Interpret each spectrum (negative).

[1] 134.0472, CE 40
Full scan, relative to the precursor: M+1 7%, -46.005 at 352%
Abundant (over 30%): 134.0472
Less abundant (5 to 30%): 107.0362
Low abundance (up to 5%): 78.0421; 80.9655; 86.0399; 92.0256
The ion is C5H4N5-. (p = 1.00). Elutes at 3.9 min.

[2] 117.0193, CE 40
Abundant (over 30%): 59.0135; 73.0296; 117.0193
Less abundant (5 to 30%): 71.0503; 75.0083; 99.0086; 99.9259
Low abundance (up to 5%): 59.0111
The ion is C4H5O4-. (p = 1.00). Elutes at 3.9 min.

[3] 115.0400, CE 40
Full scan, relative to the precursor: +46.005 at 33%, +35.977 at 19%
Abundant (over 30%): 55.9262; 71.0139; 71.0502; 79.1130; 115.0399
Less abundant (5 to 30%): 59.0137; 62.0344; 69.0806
C5H7O3-; most likely C5H8O3 as [M-H]-. No structure assigned. (p = 0.96). Elutes at 3.9 min.
Chance of each structure for C5H8O3 [M-H]-: Levulinic acid, CC(=O)CCC(=O)O, p=30%; 3-hydroxypent-2-enoic acid, CCC(O)=CC(=O)O, p=7%; none of these, p=63%

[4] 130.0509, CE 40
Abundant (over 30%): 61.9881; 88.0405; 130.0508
The ion is C5H8NO3-. (p = 0.99). Elutes at 4.0 min.

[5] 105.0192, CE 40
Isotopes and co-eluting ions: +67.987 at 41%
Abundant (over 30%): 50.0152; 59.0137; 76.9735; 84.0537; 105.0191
The ion is C3H5O4-. (p = 1.00). Elutes at 4.1 min.

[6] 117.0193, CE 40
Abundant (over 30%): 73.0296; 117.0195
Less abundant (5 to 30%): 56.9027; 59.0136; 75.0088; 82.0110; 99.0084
The ion is C4H5O4-. (p = 1.00). Elutes at 4.1 min.

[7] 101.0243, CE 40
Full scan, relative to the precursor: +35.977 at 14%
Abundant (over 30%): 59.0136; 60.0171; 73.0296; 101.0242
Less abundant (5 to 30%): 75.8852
The ion is C4H5O3-. (p = 1.00). Elutes at 4.1 min.

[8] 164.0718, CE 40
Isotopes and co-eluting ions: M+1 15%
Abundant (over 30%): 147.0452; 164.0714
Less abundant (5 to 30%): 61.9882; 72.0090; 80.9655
The ion is C9H10NO2-. (p = 0.98). Elutes at 4.1 min.

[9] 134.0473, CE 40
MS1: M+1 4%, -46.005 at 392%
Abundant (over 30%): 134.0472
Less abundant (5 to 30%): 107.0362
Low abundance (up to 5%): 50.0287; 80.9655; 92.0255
The ion is C5H4N5-. (p = 1.00). Elutes at 4.2 min.

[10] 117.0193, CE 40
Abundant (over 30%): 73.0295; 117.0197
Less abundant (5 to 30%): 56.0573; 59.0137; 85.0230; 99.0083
The ion is C4H5O4-. (p = 1.00). Elutes at 4.3 min.

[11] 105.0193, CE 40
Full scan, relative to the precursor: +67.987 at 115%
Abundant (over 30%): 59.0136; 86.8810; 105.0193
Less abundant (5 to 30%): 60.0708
The ion is C3H5O4-. (p = 1.00). Elutes at 4.3 min.

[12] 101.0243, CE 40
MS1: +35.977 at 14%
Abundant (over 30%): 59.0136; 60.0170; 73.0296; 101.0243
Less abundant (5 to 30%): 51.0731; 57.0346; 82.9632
The ion is C4H5O3-. (p = 1.00). Elutes at 4.3 min.

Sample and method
Organism or sample type: Homo sapiens
Acquired on: Thermo Q Exactive Plus Orbitrap
Material: tumor-infiltrating myeloid cells
Clinical group: glioblastoma
Sample: chromatography: HILIC; Water''s Xbridge amide (100 x 3mm, 3.5 um); treatment: Tumor
Project: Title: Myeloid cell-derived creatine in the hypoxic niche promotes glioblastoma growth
